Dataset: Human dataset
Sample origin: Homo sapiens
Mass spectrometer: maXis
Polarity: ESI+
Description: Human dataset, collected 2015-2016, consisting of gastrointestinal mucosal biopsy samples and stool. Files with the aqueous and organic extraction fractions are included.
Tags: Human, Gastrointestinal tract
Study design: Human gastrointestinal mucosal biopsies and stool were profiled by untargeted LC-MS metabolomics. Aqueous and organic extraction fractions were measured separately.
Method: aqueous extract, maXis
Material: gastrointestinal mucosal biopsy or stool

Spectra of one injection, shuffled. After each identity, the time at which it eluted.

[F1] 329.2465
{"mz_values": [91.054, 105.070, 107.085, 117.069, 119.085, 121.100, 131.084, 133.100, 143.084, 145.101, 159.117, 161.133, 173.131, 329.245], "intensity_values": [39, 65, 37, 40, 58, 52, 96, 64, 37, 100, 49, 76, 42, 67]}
C22H32O2, [M+H]+: FA 22:6 or an isomer (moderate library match). tR 10.9 min.
Peaks: 91.054: C7H7+ | 105.070: C8H9+ | 107.085: C8H11+ | 117.069: C9H9+ | 119.085: C9H11+ | 121.100: C9H13+ | 131.084: C10H11+ (C12H22O2 lost) | 133.100: C10H13+ (C12H20O2 lost) | 143.084: C11H11+ (C11H22O2 lost) | 145.101: C11H13+ (C11H20O2 lost) | 159.117: C12H15+ (C10H18O2 lost) | 161.133: C12H17+ (C10H16O2 lost) | 173.131: C13H17+ (C9H16O2 lost) | 329.245: C22H33O2+ (precursor)

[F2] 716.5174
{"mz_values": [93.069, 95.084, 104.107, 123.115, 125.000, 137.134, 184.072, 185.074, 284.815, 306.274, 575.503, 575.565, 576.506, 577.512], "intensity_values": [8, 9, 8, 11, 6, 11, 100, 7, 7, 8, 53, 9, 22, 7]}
The ion is C39H75NO8P+. Likely class: Glycerophospholipids. tR 13.3 min.
Peaks: 93.069: C7H9+ | 95.084: C7H11+ | 104.107: C5H14NO+ | 123.115: C9H15+ | 125.000: C2H6O4P+ | 184.072: C5H15NO4P+ | 575.503: C37H67O4+ (C2H8NO4P lost)

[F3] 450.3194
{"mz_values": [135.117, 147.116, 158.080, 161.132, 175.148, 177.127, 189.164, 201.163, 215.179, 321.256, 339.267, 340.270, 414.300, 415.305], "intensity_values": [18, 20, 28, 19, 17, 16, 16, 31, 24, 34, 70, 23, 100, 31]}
Glycoursodeoxycholic acid, CC(CCC(=O)NCC(=O)O)C1CCC2C3C(O)CC4CC(O)CCC4(C)C3CCC12C or a close isomer (C26H43NO5, [M+H]+). tR 7.0 min.
Ranked candidates for C26H43NO5 [M+H]+: Glycoursodeoxycholic acid, CC(CCC(=O)NCC(=O)O)C1CCC2C3C(O)CC4CC(O)CCC4(C)C3CCC12C, p=27% | glycodeoxycholic acid, CC(CCC(=O)NCC(=O)O)C1CCC2C3CCC4CC(O)CCC4(C)C3CC(O)C12C, p=3% | not listed, p=70%
Peaks: 135.117: C10H15+ | 147.116: C11H15+ | 158.080: C7H12NO3+ | 161.132: C12H17+ | 175.148: C13H19+ | 177.127: C12H17O+ | 189.164: C14H21+ | 201.163: C15H21+ | 215.179: C16H23+ | 321.256: C24H33+ (C2H11NO5 lost) | 339.267: C24H35O+ (C2H9NO4 lost) | 414.300: C26H40NO3+ (2 H2O lost)

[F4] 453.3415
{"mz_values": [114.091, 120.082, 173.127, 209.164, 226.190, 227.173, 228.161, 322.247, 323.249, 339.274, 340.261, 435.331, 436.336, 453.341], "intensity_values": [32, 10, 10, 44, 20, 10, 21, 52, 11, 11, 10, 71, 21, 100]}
The ion is C24H45N4O4+. tR 3.7 min.
Peaks: 114.091: C6H12NO+ | 173.127: C8H17N2O2+ | 209.164: C12H21N2O+ | 226.190: C12H24N3O+ | 227.173: C12H23N2O2+ | 228.161: C12H22NO3+ | 322.247: C18H32N3O2+ (C6H13NO2 lost) | 339.274: C18H35N4O2+ (C6H10O2 lost) | 435.331: C24H43N4O3+ (H2O lost) | 453.341: C24H45N4O4+ (precursor)

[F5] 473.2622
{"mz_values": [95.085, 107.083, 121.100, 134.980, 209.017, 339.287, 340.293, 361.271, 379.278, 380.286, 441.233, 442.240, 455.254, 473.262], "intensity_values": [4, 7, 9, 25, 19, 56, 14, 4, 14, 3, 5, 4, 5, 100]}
Likely formula C22H43O7P ([M+Na]+, ion C22H43NaO7P+). Likely class: Glycerophospholipids. tR 9.7 min.
Ranked candidates for C22H43O7P [M+Na]+: CCCCCCCCC=CCCCCCCCC(=O)OCC(O)COP(=O)(O)OC, p=30% | CCCCCCCCC=CCCCCCCCC(=O)OC(CO)COP(=O)(O)OC, p=11% | not listed, p=59%
Peaks: 95.085: C7H11+ | 134.980: CH5NaO4P+ | 209.017: C4H11NaO6P+ | 361.271: C21H38NaO3+ (CH5O4P lost) | 379.278: C21H40NaO4+ (CH3O3P lost) | 441.233: C21H39NaO6P+ (CH4O lost) | 455.254: C22H41NaO6P+ (H2O lost) | 473.262: C22H43NaO7P+ (precursor)

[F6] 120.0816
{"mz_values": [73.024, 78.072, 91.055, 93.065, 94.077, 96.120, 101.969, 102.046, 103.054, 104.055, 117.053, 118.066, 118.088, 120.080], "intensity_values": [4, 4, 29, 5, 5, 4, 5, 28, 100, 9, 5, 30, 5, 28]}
The ion is C8H10N+. tR 0.5 min.
Peaks: 91.055: C7H7+ (CH3N lost) | 103.054: C8H7+ (NH3 lost)

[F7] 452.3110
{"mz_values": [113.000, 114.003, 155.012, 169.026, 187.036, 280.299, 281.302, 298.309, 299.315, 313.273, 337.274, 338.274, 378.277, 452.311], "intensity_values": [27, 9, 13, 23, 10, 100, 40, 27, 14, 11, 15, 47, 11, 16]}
Likely formula C22H46NO6P ([M+H]+, ion C22H47NO6P+). Likely class: Glycerophospholipids. tR 9.2 min.
Peaks: 113.000: CH6O4P+ | 187.036: C4H12O6P+ | 280.299: C19H38N+ (C3H9O6P lost) | 298.309: C19H40NO+ (C3H7O5P lost) | 313.273: C19H37O3+ (C3H10NO3P lost) | 337.274: C21H37O3+ (CH10NO3P lost) | 378.277: C19H41NO4P+ (C3H6O2 lost) | 452.311: C22H47NO6P+ (precursor)

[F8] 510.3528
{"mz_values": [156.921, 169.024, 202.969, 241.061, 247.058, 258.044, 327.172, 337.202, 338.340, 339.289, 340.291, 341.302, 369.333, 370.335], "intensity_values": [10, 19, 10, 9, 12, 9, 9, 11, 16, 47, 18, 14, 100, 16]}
Lipid: LPE 20:0 (C25H52NO7P, [M+H]+). tR 10.1 min.
Peaks: 169.024: C4H10O5P+ | 338.340: C22H44NO+ (C3H9O6P lost) | 339.289: C21H39O3+ (C4H14NO4P lost) | 341.302: C21H41O3+ (C4H12NO4P lost) | 369.333: C23H45O3+ (C2H8NO4P lost)

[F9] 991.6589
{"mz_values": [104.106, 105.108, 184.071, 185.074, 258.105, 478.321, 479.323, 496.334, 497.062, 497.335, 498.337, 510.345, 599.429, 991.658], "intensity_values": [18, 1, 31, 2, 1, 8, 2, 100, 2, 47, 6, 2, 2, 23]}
The ion is C48H101N2O14P2+. Likely class: Glycerophospholipids. tR 8.7 min.
Peaks: 104.106: C5H14NO+ | 184.071: C5H15NO4P+ | 991.658: C48H101N2O14P2+ (precursor)

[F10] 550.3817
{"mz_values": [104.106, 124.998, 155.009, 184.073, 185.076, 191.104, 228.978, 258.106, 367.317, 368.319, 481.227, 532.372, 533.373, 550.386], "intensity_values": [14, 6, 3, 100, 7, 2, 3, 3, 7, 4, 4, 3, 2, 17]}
[M+H]+ of LPC 20:1, C28H56NO7P. tR 9.6 min.
Peaks: 104.106: C5H14NO+ | 124.998: C2H6O4P+ | 184.073: C5H15NO4P+ | 367.317: C23H43O3+ (C5H14NO4P lost) | 550.386: C28H57NO7P+ (precursor)

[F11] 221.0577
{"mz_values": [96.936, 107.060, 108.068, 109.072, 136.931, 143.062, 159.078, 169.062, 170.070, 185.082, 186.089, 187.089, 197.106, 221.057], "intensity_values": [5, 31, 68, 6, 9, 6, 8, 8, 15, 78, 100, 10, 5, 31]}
Likely formula C10H9ClN4 ([M+H]+, ion C10H10ClN4+). tR 0.8 min.
Ranked candidates for C10H9ClN4 [M+H]+: 4-N-(6-chloropyridazin-3-yl)benzene-1,4-diamine, Nc1ccc(Nc2ccc(Cl)nn2)cc1, p=28% | 4-N-(5-chloropyrimidin-2-yl)benzene-1,4-diamine, Nc1ccc(Nc2ncc(Cl)cn2)cc1, p=4% | Nc1ccc(Nc2nccc(Cl)n2)cc1 (in silico), p=3% | not listed, p=65%
Peaks: 107.060: C6H7N2+ (C4H3ClN2 lost) | 170.070: C10H8N3+ (H2ClN lost) | 185.082: C10H9N4+ (HCl lost) | 221.057: C10H10ClN4+ (precursor)

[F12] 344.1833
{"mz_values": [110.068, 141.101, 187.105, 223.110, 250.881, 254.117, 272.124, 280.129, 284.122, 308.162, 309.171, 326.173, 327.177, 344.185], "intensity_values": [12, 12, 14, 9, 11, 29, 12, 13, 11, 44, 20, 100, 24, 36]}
The ion is C20H26NO4+. tR 2.1 min.
Peaks: 223.110: C16H15O+ (C4H11NO3 lost) | 254.117: C16H16NO2+ (C4H10O2 lost) | 308.162: C20H22NO2+ (2 H2O lost) | 326.173: C20H24NO3+ (H2O lost) | 344.185: C20H26NO4+ (precursor)

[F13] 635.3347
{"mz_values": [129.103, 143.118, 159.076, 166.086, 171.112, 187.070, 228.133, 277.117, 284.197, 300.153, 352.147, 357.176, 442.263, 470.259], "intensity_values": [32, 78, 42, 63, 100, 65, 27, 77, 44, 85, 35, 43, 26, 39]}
Likely formula C30H46N6O9 ([M+H]+, ion C30H47N6O9+). tR 5.0 min.
Peaks: 143.118: C7H15N2O+ | 159.076: C6H11N2O3+ | 166.086: C9H12NO2+ | 171.112: C8H15N2O2+ | 228.133: C10H18N3O3+ | 284.197: C14H26N3O3+

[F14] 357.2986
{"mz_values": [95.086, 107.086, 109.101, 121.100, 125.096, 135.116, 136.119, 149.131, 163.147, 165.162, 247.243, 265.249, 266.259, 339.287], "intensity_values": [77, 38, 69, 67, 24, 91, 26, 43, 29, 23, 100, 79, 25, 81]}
Level 3: C21H40O4 | [M+H]+ | MG 18:1 or isomer. tR 10.8 min.
Peaks: 95.086: C7H11+ | 107.086: C8H11+ | 109.101: C8H13+ | 121.100: C9H13+ | 125.096: C8H13O+ | 135.116: C10H15+ | 149.131: C11H17+ | 163.147: C12H19+ (C9H22O4 lost) | 165.162: C12H21+ (C9H20O4 lost) | 247.243: C18H31+ (C3H10O4 lost) | 265.249: C18H33O+ (C3H8O3 lost) | 339.287: C21H39O3+ (H2O lost)

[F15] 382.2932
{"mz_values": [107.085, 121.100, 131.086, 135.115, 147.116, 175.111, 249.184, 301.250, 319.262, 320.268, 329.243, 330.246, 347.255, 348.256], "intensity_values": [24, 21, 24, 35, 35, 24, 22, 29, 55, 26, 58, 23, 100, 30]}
The ion is C22H40NO4+. tR 8.1 min.
Peaks: 107.085: C8H11+ | 121.100: C9H13+ | 131.086: C10H11+ | 135.115: C10H15+ | 147.116: C11H15+ | 175.111: C12H15O+ | 249.184: C16H25O2+ (C6H15NO2 lost) | 301.250: C21H33O+ (CH7NO3 lost) | 319.262: C21H35O2+ (CH5NO2 lost) | 329.243: C22H33O2+ (2 H2O + NH3 lost) | 347.255: C22H35O3+ (H2O + NH3 lost)

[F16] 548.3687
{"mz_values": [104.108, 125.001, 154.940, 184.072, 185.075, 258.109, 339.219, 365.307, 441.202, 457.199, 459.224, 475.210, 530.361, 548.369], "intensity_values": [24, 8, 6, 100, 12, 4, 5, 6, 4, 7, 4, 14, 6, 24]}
lysophosphatidylcholine; LPC 20:2; C28H54NO7P; [M+H]+. The chain is known only by its carbons and double bonds. tR 9.2 min.
Peaks: 104.108: C5H14NO+ | 125.001: C2H6O4P+ | 184.072: C5H15NO4P+ | 530.361: C28H53NO6P+ (H2O lost) | 548.369: C28H55NO7P+ (precursor)

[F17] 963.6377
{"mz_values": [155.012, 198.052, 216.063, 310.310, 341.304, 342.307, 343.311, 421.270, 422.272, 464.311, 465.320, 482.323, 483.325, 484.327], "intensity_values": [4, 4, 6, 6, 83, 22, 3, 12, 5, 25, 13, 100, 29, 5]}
The ion is C46H97N2O14P2+. Likely class: Glycerophospholipids. tR 9.4 min.
Peaks: 310.310: C20H40NO+

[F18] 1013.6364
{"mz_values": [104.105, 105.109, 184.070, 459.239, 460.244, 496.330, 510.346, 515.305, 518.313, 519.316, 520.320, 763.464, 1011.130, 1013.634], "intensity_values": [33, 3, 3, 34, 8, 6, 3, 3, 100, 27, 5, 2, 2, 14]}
The ion is C48H100N2NaO14P2+. Likely class: Glycerophospholipids. tR 8.7 min.
Peaks: 104.105: C5H14NO+

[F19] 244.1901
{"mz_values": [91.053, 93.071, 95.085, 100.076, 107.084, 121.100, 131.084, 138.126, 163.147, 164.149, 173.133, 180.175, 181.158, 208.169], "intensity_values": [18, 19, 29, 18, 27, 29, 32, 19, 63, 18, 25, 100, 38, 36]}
Likely formula C13H25NO3 ([M+H]+, ion C13H26NO3+). Likely class: Fatty Acyls. tR 6.0 min.
Ranked candidates for C13H25NO3 [M+H]+: 13-amino-13-oxotridecanoic acid, NC(=O)CCCCCCCCCCCC(=O)O (in silico), p=20% | not listed, p=80%
Peaks: 91.053: C7H7+ (C6H19NO3 lost) | 93.071: C7H9+ (C6H17NO3 lost) | 95.085: C7H11+ (C6H15NO3 lost) | 100.076: C5H10NO+ (C8H16O2 lost) | 107.084: C8H11+ (C5H15NO3 lost) | 121.100: C9H13+ (C4H13NO3 lost) | 131.084: C10H11+ (C3H15NO3 lost) | 138.126: C9H16N+ (C4H10O3 lost) | 163.147: C12H19+ (CH7NO3 lost) | 173.133: C13H17+ (H9NO3 lost) | 180.175: C12H22N+ (CH2O2 + H2O lost) | 181.158: C12H21O+ (CH5NO2 lost) | 208.169: C13H22NO+ (2 H2O lost)

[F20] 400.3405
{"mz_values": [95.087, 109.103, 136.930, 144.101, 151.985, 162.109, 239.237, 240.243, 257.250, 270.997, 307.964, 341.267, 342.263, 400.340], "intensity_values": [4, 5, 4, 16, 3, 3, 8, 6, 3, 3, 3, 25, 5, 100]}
The ion is C23H46NO4+. Likely class: Fatty Acyls. tR 9.2 min.
Peaks: 109.103: C8H13+ | 144.101: C7H14NO2+ | 239.237: C16H31O+ (C7H15NO3 lost) | 341.267: C20H37O4+ (C3H9N lost) | 342.263: C19H36NO4+ (C4H10 lost) | 400.340: C23H46NO4+ (precursor)

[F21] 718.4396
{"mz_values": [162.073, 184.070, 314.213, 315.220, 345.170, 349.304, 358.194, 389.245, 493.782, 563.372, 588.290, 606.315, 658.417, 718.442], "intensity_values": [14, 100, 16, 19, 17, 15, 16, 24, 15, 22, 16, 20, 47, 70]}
Fragments are those of a phosphatidylcholine. Mass fits PC 32:8, C40H64NO8P, as [M+H]+. tR 12.3 min.
Peaks: 314.213: C20H28NO2+ | 606.315: C32H49NO8P+ (C8H16 lost) | 658.417: C38H61NO6P+ (C2H4O2 lost) | 718.442: C40H65NO8P+ (precursor)

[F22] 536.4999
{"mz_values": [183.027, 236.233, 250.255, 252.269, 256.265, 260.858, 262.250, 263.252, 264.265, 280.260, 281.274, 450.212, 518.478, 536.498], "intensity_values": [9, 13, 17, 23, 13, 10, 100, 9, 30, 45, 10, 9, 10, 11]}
Lipid: Cer 34:2;O2 (C34H65NO3, [M+H]+). tR 13.5 min.
Peaks: 252.269: C17H34N+ | 256.265: C16H34NO+ | 262.250: C18H32N+ | 264.265: C18H34N+ | 280.260: C18H34NO+ | 536.498: C34H66NO3+ (precursor)

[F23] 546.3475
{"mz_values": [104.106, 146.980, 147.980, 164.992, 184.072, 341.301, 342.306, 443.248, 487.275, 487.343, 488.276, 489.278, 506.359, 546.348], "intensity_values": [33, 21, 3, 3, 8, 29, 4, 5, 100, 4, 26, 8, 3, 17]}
[M+Na]+ of LPC 18:0, C26H54NO7P. tR 9.5 min.
Peaks: 104.106: C5H14NO+ | 341.301: C21H41O3+ | 443.248: C21H41NaO6P+ (C5H13NO lost) | 487.275: C23H45NaO7P+ (C3H9N lost) | 546.348: C26H54NNaO7P+ (precursor)

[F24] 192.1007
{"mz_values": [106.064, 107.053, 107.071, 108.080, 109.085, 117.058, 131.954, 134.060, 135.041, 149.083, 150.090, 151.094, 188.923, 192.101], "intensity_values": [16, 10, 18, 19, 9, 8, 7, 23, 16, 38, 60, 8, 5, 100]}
The ion is C11H14NO2+. Likely class: Pyridines and derivatives. tR 2.0 min.
Peaks: 106.064: C7H8N+ (C4H6O2 lost) | 108.080: C7H10N+ (C4H4O2 lost) | 134.060: C8H8NO+ (C3H6O lost) | 150.090: C9H12NO+ (C2H2O lost) | 192.101: C11H14NO2+ (precursor)

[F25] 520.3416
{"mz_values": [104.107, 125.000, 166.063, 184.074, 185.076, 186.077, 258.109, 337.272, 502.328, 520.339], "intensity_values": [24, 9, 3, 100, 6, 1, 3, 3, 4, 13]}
The ion is C26H51NO7P+. Likely class: Glycerophospholipids. tR 8.5 min.
Peaks: 104.107: C5H14NO+ | 125.000: C2H6O4P+ | 520.339: C26H51NO7P+ (precursor)

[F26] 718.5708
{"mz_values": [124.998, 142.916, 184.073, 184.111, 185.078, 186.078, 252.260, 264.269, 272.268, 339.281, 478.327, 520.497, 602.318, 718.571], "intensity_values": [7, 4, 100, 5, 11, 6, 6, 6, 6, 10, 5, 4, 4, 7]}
Lipid: PC O-32:1 (C40H80NO7P, [M+H]+). Only the total of carbons and double bonds is known. tR 13.0 min.
Peaks: 264.269: C18H34N+ | 478.327: C24H49NO6P+ | 718.571: C40H81NO7P+ (precursor)

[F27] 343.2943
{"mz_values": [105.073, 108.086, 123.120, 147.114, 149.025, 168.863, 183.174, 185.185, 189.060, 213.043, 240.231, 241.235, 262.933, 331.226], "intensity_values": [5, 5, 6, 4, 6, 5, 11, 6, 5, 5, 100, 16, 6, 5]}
The ion is C19H39N2O3+. tR 6.9 min.
Peaks: 183.174: C12H23O+ (C7H16N2O2 lost) | 240.231: C15H30NO+ (C4H9NO2 lost)

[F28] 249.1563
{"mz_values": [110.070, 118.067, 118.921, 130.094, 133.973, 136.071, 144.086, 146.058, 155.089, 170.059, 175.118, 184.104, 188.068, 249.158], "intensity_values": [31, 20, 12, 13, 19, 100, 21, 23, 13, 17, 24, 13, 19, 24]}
The ion is C12H22N2NaO2+. Another ion of the same compound would help confirm this. tR 0.9 min.
Peaks: 118.067: C8H8N+ (C4H14NNaO2 lost) | 136.071: C6H11NNaO+ (C6H11NO lost) | 146.058: C7H9NNaO+ (C5H13NO lost) | 175.118: C9H16N2Na+ (C3H6O2 lost) | 249.158: C12H22N2NaO2+ (precursor)

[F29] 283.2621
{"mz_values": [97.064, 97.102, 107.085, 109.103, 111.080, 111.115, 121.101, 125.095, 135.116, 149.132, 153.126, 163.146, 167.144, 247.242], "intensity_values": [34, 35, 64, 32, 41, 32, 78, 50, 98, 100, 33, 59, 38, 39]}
Likely formula C18H34O2 ([M+H]+, ion C18H35O2+). tR 11.5 min.
Peaks: 97.064: C6H9O+ (C12H26O lost) | 97.102: C7H13+ (C11H22O2 lost) | 107.085: C8H11+ (C10H24O2 lost) | 111.080: C7H11O+ (C11H24O lost) | 111.115: C8H15+ (C10H20O2 lost) | 121.101: C9H13+ (C9H22O2 lost) | 125.095: C8H13O+ (C10H22O lost) | 135.116: C10H15+ (C8H20O2 lost) | 149.132: C11H17+ (C7H18O2 lost) | 153.126: C10H17O+ (C8H18O lost) | 167.144: C11H19O+ (C7H16O lost) | 247.242: C18H31+ (2 H2O lost)
